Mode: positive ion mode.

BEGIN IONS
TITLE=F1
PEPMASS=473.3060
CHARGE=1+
110.0701 172 C5H8N3+
129.1005 178
130.0508 92
130.0843 144
141.0989 208
147.1106 180
152.0538 85 C4H10NO5+
153.0668 81
155.1186 177
173.0875 80
183.1097 197 C7H13N5O+•
185.1629 128 C10H21N2O+
187.1505 82
200.1385 999 C9H18N3O2+
201.1441 112
209.0887 102
217.0792 82
228.1323 702 C10H18N3O3+
229.1339 95
246.1818 311
247.1828 162
258.1042 163 C8H14N6O4+•
258.1423 86
285.1553 125
314.0603 86
327.2011 243 C15H27N4O4+
456.2750 85
473.3038 366 C21H41N6O6+ (precursor)
END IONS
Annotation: Likely formula C21H40N6O6 ([M+H]+, ion C21H41N6O6+). Class: Polypeptides. It comes off at 0.6 min.
Chance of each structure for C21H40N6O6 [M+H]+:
  CC(C)CC(NC(=O)C(N)CC(N)=O)C(=O)NC(C(=O)NC(CCCCN)C(=O)O)C(C)C (in silico), p=8%
  CCC(C)C(NC(=O)C(N)CC(N)=O)C(=O)NC(C(=O)NC(CCCCN)C(=O)O)C(C)C (in silico), p=6%
  something else, p=86%

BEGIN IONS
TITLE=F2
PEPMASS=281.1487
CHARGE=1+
91.0528 107 C7H7+
93.8786 41
107.0680 41
110.0702 52
119.0473 310
120.0794 61
123.0432 80 C7H7O2+
129.1024 48
130.0645 58 C9H8N+
130.1024 40
136.0747 999 C8H10NO+
137.0781 91
139.0526 48 C11H7+
143.1172 41 C7H15N2O+
147.0403 48
147.1088 52
152.0516 73
152.0745 46
157.0652 81
158.0918 61
165.0521 156
175.1176 59
177.0381 40
182.0825 95
193.0979 60
221.0183 48
234.0220 49
236.1242 61
END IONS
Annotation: Likely formula C14H20N2O4 ([M+H]+, ion C14H21N2O4+). Class: Carboxylic acids and derivatives. It comes off at 0.7 min.
Chance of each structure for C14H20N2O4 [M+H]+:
  2-(butylcarbamoylamino)-3-(4-hydroxyphenyl)propanoic acid, CCCCNC(=O)NC(Cc1ccc(O)cc1)C(=O)O, p=4%
  2-(4-aminopentanoylamino)-3-(4-hydroxyphenyl)propanoic acid, CC(N)CCC(=O)NC(Cc1ccc(O)cc1)C(=O)O, p=4%
  2-(3-aminopentanoylamino)-3-(4-hydroxyphenyl)propanoic acid, CCC(N)CC(=O)NC(Cc1ccc(O)cc1)C(=O)O, p=4%
  CC(C)(N)CC(=O)NC(Cc1ccc(O)cc1)C(=O)O, p=3%
  something else, p=85%

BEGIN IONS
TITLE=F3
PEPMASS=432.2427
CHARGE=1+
101.0675 139
110.0704 179 C5H8N3+
127.0857 135 C6H11N2O+
129.0646 208 C5H9N2O2+
130.0496 140 C5H8NO3+
130.0814 133
137.0891 116
141.0674 204
145.1001 125 C11H13+
147.1076 140
155.0799 252 C7H11N2O2+
169.1319 254 C9H17N2O+
171.0769 138
171.1089 167
173.0924 304
185.1276 191 C9H17N2O2+
196.1432 859 C10H18N3O+
197.1280 987 C10H17N2O2+
214.1530 999 C10H20N3O2+
224.1375 273 C11H18N3O2+
233.1492 289 C10H21N2O4+
242.1521 210 C16H20NO+
253.0938 154 C12H15NO5+•
255.1109 119 C15H15N2O2+
284.1182 134 C7H18N5O7+
295.1814 187
414.2380 163
415.2349 131
END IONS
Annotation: Likely formula C18H33N5O7 ([M+H]+, ion C18H34N5O7+). It comes off at 0.7 min.
Chance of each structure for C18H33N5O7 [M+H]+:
  CC(C)CC(NC(=O)C(N)CCC(N)=O)C(=O)NC(C)C(=O)NC(C(=O)O)C(C)O (in silico), p=12%
  CCC(C)C(NC(=O)C(N)CCC(N)=O)C(=O)NC(C)C(=O)NC(C(=O)O)C(C)O (in silico), p=6%
  something else, p=82%

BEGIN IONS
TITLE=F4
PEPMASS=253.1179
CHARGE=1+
103.0534 246 C8H7+
110.0271 37
110.0685 68
120.0806 999
121.0826 156
129.1010 58
130.0647 63 C9H8N+
131.0477 39
132.0799 65 C9H10N+
137.0378 38
138.0228 38
144.0790 107 C10H10N+
147.0432 44 C9H7O2+
149.0583 82 C9H9O2+
163.9684 56
165.0535 41 C9H9O3+ loss of C3H8N2O
166.0851 374 C9H12NO2+ loss of C3H5NO2
168.0366 64
172.1155 40
183.1541 57
184.1000 37
188.0401 40
196.1401 38
197.1436 41
201.1209 69
207.1109 46 C11H15N2O2+ loss of CH2O2
213.0709 39
235.1182 108
END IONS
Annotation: Likely formula C12H16N2O4 ([M+H]+, ion C12H17N2O4+). Class: Carboxylic acids and derivatives. It comes off at 0.8 min.
Chance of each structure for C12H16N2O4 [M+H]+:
  Ser-phe, NC(CO)C(=O)NC(Cc1ccccc1)C(=O)O, p=15%
  H-Phe-Ser-OH, NC(Cc1ccccc1)C(=O)NC(CO)C(=O)O, p=5%
  something else, p=80%

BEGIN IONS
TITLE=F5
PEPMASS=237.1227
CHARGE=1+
91.0526 29
93.0646 21
99.0583 22
103.0537 121 C8H7+
104.0572 36
107.0481 50 C7H7O+
110.0655 25
111.0440 21
120.0801 999
121.0822 105
130.0829 35
131.0474 36
131.0727 22
148.0743 20
149.0598 50 C9H9O2+ loss of C3H8N2O
155.8999 21
166.0848 250 C9H12NO2+ loss of C3H5NO
167.0903 65
175.1181 35
215.8885 20
END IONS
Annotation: Likely formula C12H16N2O3 ([M+H]+, ion C12H17N2O3+). Class: Carboxylic acids and derivatives. It comes off at 1.0 min.
Chance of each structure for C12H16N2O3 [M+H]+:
  Ala-phe, CC(N)C(=O)NC(Cc1ccccc1)C(=O)O, p=30%
  beta-Ala-Phe, NCCC(=O)NC(Cc1ccccc1)C(=O)O, p=6%
  something else, p=64%

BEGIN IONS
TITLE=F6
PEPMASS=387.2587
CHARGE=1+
102.0507 56
110.0704 169 C5H8N3+
118.0848 90 C5H12NO2+
120.0784 63
129.1004 152
130.0858 54 C6H12NO2+
136.0733 59
140.0724 42
143.1172 999 C7H15N2O+
144.1205 89
147.1094 53
158.0853 47
171.1122 513 C8H15N2O2+
171.1491 107 C9H19N2O+
172.1162 89
173.1247 55
174.1304 48
175.1215 69 C11H15N2+
199.1410 68
201.1216 41 C9H17N2O3+
217.1551 374
218.1521 43
225.1602 43
226.1581 47 C16H20N+
249.0987 50
269.1193 41
270.1823 75
272.1251 44
END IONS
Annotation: Likely formula C18H34N4O5 ([M+H]+, ion C18H35N4O5+). Class: Polypeptides. It comes off at 2.8 min.
Chance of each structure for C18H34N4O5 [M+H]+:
  CC(N)C(=O)NC(C(=O)NC(C(=O)NC(C(=O)O)C(C)C)C(C)C)C(C)C (in silico), p=16%
  something else, p=84%

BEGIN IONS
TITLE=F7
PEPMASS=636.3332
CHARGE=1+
110.0710 213 C5H8N3+
129.1009 330
157.0982 218
166.0852 264 C9H12NO2+
171.1122 560 C8H15N2O2+
200.1376 386 C9H18N3O2+
202.0808 385 C7H12N3O4+
214.1172 361 C9H16N3O3+
225.1601 238
231.1012 224 C14H15O3+
242.1474 235
259.1035 993
273.1533 295 C11H21N4O4+
301.1544 220 C17H21N2O3+
312.1641 226
313.1586 231
315.1652 216 C13H23N4O5+
327.1629 206
330.1752 696
344.1903 215
358.1697 999 C14H24N5O6+
372.1888 419 C20H26N3O4+
425.2475 248
443.2587 738 C19H35N6O6+
444.2635 215
453.2451 387
471.2538 539
636.3358 966 C29H46N7O9+ (precursor)
END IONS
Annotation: Likely formula C29H45N7O9 ([M+H]+, ion C29H46N7O9+). Class: Polypeptides. It comes off at 3.9 min.

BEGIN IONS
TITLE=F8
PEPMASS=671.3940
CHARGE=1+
129.1017 47
143.1139 49
171.1125 67 C8H15N2O2+
181.0972 51 C9H13N2O2+
183.1147 39
185.1640 242 C10H21N2O+
199.1079 269
200.1122 49
201.1240 77
209.0927 66
213.1587 206 C11H21N2O2+
214.1600 46
227.1024 502
228.1059 48
243.1332 208
261.1427 139 C11H21N2O5+
314.2083 127
322.1729 42
328.1465 44
340.1805 57
358.1959 999 C16H28N3O6+
359.1978 213
441.2314 67 C20H33N4O7+
459.2427 244 C20H35N4O8+
460.2423 60
500.2224 62 C22H34N3O10+
653.3890 70
671.3890 53 C31H55N6O10+ (precursor)
END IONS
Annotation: Likely formula C31H54N6O10 ([M+H]+, ion C31H55N6O10+). It comes off at 4.3 min.

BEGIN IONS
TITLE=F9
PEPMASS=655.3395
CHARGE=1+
120.0794 67
129.1025 96
130.0466 70 C3H9NNaO3+
171.1137 76
175.1200 172 C9H16N2Na+
185.1640 193 C10H21N2O+
186.0899 81 C12H12NO+
191.1027 67
201.1219 96 C9H17N2O3+
204.1325 65 C8H18N3O3+
213.0915 62
213.1596 125
215.1383 87
217.1360 64
227.1033 120
229.1110 77
244.0910 82 C9H14N3O5+
262.1188 70 C16H17NNaO+
276.1351 62 C17H19NNaO+
327.2012 108
354.1378 61
495.7721 79
506.2528 70
507.2650 62
546.2922 85
564.2803 96 C30H38N5O6+ loss of CH10NNaO2
637.3306 77 C31H46N6NaO7+ loss of H2O
655.3403 999 C31H48N6NaO8+ (precursor)
END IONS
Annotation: Likely formula C31H48N6O8 ([M+Na]+, ion C31H48N6NaO8+). Class: Polypeptides. This ion alone may not settle the call. It comes off at 4.7 min.

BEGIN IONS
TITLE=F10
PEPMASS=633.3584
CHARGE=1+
120.0809 904
129.1008 394
136.0745 516 C8H10NO+
171.1108 254
173.1283 255 C8H17N2O2+
185.0912 999 C8H13N2O3+
189.1228 325 C8H17N2O3+
201.1223 357 C9H17N2O3+
203.1008 245 C8H15N2O4+
213.1592 305 C11H21N2O2+
217.1331 636 C13H17N2O+
244.1634 366 C11H22N3O3+
245.1287 865
263.1039 264
280.1650 304 C14H22N3O3+
298.1748 625 C14H24N3O4+
314.1498 767
332.1570 866
333.1630 270
345.1396 339 C13H21N4O7+
369.2468 250
417.2455 336
427.2317 570
445.2465 495 C28H33N2O3+
446.2442 236
516.3173 499 C27H42N5O5+
544.3054 351
633.3562 603 C31H49N6O8+ (precursor)
END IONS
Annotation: Likely formula C31H48N6O8 ([M+H]+, ion C31H49N6O8+). Class: Polypeptides. It comes off at 4.7 min.

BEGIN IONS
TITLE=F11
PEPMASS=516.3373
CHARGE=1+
110.0704 97 C5H8N3+
120.0789 82
129.1001 58
132.1000 75
141.1005 51
142.1211 57 C8H16NO+
143.1171 999 C7H15N2O+
144.1188 64
167.0913 86
171.1123 407 C8H15N2O2+
172.1137 77
178.0595 51 C8H8N3O2+
187.1431 417 C9H19N2O2+
197.1289 73
199.1757 72
201.1195 69
215.1390 442 C10H19N2O3+
233.1493 440 C10H21N2O4+
234.1528 59
239.1745 87 C13H23N2O2+
243.1343 114 C14H17N3O+•
284.1953 229 C14H26N3O3+
308.1666 62
328.2209 205 C16H30N3O4+
346.2336 54
367.2297 77
385.2436 167 C18H33N4O5+
498.3257 152 C24H44N5O6+ loss of H2O
END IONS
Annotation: Likely formula C24H45N5O7 ([M+H]+, ion C24H46N5O7+). Class: Carboxylic acids and derivatives. It comes off at 4.8 min.

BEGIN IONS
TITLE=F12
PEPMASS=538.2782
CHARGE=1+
126.0231 47
148.0034 999 C2H7NNaO3S+
149.0070 28
149.9988 55
175.1113 26
337.2538 53 C21H37OS+
359.2385 26
375.2297 27
376.2626 29
393.2415 59
394.2422 26
395.2548 81
411.2483 408
412.2518 115
413.2632 82 C24H38NaO4+
484.2475 97
485.2453 25
500.2444 29
502.2578 226
503.2602 95
504.2657 46
518.2491 176
519.2493 47
520.2655 123 C26H43NNaO6S+ loss of H2O
521.2638 82
522.2618 31
536.2613 113
538.2737 96 C26H45NNaO7S+ (precursor)
END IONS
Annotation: Ion formula C26H45NNaO7S+; adduct and structure open. Class: Steroids and steroid derivatives. It comes off at 5.2 min.

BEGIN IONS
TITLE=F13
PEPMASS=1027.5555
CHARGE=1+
126.0210 103 C2H8NO3S+
199.1484 24
253.1600 26
335.2346 102
336.2401 57
337.2513 39
353.2454 117
355.2592 42
371.2547 28
378.1734 40
460.2504 231
461.2544 55
462.2643 200 C26H40NO4S+
463.2700 53
478.2607 336
479.2633 115
480.2751 566
481.2749 89
496.2705 999
497.2752 205
498.2801 103
499.2839 25
514.2820 388
515.2838 123
516.2886 63
770.6415 24
770.8936 38
1027.5551 26 C52H87N2O14S2+ (precursor)
END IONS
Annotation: Ion formula C52H87N2O14S2+; adduct and structure open. Class: Steroids and steroid derivatives. This ion alone may not settle the call. It comes off at 5.3 min.

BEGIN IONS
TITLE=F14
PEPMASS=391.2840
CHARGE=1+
95.0838 150
119.0814 135
133.0986 170
137.0908 110
145.1034 202
147.1172 99
157.1002 152 C12H13+
159.1200 104
161.1266 102
171.1160 150 C13H15+
173.1347 110
181.1232 130
187.1477 168 C14H19+
193.1116 113
211.1492 111
213.1626 520 C16H21+
214.1624 104
227.1760 215
241.1948 146 C18H25+
243.1671 120
245.1548 172
247.1691 120 C16H23O2+
261.1822 125 C17H25O2+
273.1858 99
309.2544 115 C23H33+ loss of CH6O4
337.2522 156 C24H33O+ loss of 3 H2O
355.2612 999 C24H35O2+ loss of 2 H2O
356.2658 291
END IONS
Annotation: cholic acid, CC(CCC(=O)O)C1CCC2C3C(O)CC4CC(O)CCC4(C)C3CC(O)C12C or a close isomer (C24H40O5, [M+H-H2O]+). Class: Steroids and steroid derivatives. It comes off at 6.9 min.
Chance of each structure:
  3alpha,12alpha-Dihydroxy-5beta-chol-8-en-24-oic Acid, CC(CCC(=O)O)C1CCC2C3=C(CC(O)C21C)C1(C)CCC(O)CC1CC3 as [M+H]+, p=16%
  cholic acid, CC(CCC(=O)O)C1CCC2C3C(O)CC4CC(O)CCC4(C)C3CC(O)C12C as [M+H-H2O]+, p=10%
  avicholic acid, CC(CCC(=O)O)C1C(O)CC2C3C(O)CC4CC(O)CCC4(C)C3CCC21C as [M+H-H2O]+, p=3%
  something else, p=71%

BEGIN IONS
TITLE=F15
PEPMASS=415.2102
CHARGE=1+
108.0922 75
115.0562 88
117.0695 71 C9H9+
119.0850 999 C9H11+
130.9969 121 C4H3O5+
135.0805 138 C9H11O+
136.0820 73
149.0197 102
188.9993 82
196.9446 73
199.0365 82
207.9937 97
208.9563 77
217.9878 74
231.9836 92
232.9603 74
255.2120 73
278.9659 84
307.1439 80
310.8838 93
311.2068 88
313.1689 73
316.9523 78
324.8922 128
335.0798 90
346.0353 91
376.9585 79
380.9335 87
END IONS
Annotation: Ion formula C24H31O6+; adduct and structure open. It comes off at 7.8 min.

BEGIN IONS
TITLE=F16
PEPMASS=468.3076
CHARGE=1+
95.0858 50 C7H11+
104.1061 221 C5H14NO+
105.1106 49
124.9975 59
133.0255 56
180.9845 47
181.0231 59
184.0740 999 C12H10NO+
185.0758 85
194.2281 56
202.0890 49
251.1065 56
282.1194 62
286.2378 50 C16H32NO3+
300.0491 48
307.9502 47
319.0747 56
324.9854 49
334.8977 48
337.1194 49
364.0150 48
396.1381 71
399.8903 51
406.9897 52
407.8856 49
450.2918 50
451.3167 49
468.3103 100 C22H47NO7P+ (precursor)
END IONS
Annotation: Ion formula C22H47NO7P+; adduct and structure open. Class: Glycerophospholipids. It comes off at 7.9 min.

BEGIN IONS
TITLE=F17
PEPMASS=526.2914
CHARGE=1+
95.0510 65
107.0846 120 C8H11+
117.0685 77 C9H9+
120.0851 102
120.9663 81
121.0968 94
133.0966 99
135.0828 60
135.1157 61 C10H15+
141.0709 122
145.1030 77
147.1163 123 C11H15+
157.1034 78
164.0071 73
167.0285 66
171.1116 64
184.0716 98 C5H15NO4P+
202.1740 61
229.1911 74
243.0062 61
283.9444 66
337.0940 62
354.2732 88
361.2742 111
381.0386 66
385.2720 999 C25H37O3+
386.2752 342
522.7738 62
END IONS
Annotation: Ion formula C27H45NO7P+; adduct and structure open. Class: Glycerophospholipids. It comes off at 8.4 min.

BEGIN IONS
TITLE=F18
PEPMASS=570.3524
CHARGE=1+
98.9832 65 H4O4P+
104.1072 280 C5H14NO+
107.0869 68
125.0005 145
173.0207 63 C3H10O6P+
184.0715 999 C5H15NO4P+
206.1237 66
255.1165 65 C20H15+
272.1539 70
305.9210 64
311.9658 64
313.2739 141 C22H35N+•
337.1598 62
363.2859 139 C23H39O3+
377.8867 66
387.2840 153
399.1585 64
412.4646 63
424.2326 62
430.3253 66
431.6764 70
459.0959 70
486.2575 62 C24H41NO7P+ loss of C6H12
492.7126 66
509.2619 387
510.2657 172
568.3304 149
570.3539 185 C30H53NO7P+ (precursor)
END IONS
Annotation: Fragments are those of a lysophosphatidylcholine. Mass fits LPC 22:5, C30H52NO7P, as [M+H]+. The chain is known only by its carbons and double bonds. It comes off at 8.8 min.

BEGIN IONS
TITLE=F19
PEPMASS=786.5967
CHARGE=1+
104.0483 23
117.0890 23
140.0837 25
146.9855 46
176.9696 24
184.0725 999 C5H15NO4P+
185.0753 114
186.0774 35
275.2557 42 C16H35O3+
294.2276 35
296.1904 23
313.2090 31
331.2113 33
333.0068 24
412.7681 23
413.3404 23
414.7452 30
417.1100 26
447.0402 28
450.7467 23
503.1542 28
509.2433 24
638.7644 25
724.4793 26
783.5750 41
784.5546 29
784.5984 33
786.5983 113 C44H85NO8P+ (precursor)
END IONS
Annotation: Ion formula C44H85NO8P+; adduct and structure open. Class: Glycerophospholipids. It comes off at 11.4 min.

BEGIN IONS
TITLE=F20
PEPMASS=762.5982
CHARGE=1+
124.9977 41
126.0204 43
158.9617 29
184.0721 999 C5H15NO4P+
185.0745 120
186.0858 44
191.1781 29
200.9477 33
204.0719 29
218.9114 30
300.8358 29
328.2660 29
339.2717 32
342.7801 41
485.2707 31
510.2541 35
512.7206 47
551.5168 41 C39H67O+
571.0648 33
617.5917 30
618.5935 47 C37H81NO3P+
619.5951 169
620.6174 113
621.6013 44
667.2323 37
759.6044 34
760.5810 81
762.5947 61 C42H85NO8P+ (precursor)
END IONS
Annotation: Level 3: PC 34:0 | C42H84NO8P | [M+H]+. It comes off at 13.4 min.

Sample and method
Organism or sample type: Mus musculus
MS platform: maXis
Preparation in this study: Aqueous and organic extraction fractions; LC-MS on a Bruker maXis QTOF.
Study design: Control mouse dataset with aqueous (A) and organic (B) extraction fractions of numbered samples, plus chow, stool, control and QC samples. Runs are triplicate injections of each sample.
Sample metadata: extract: aqueous
Dataset: Mouse dataset
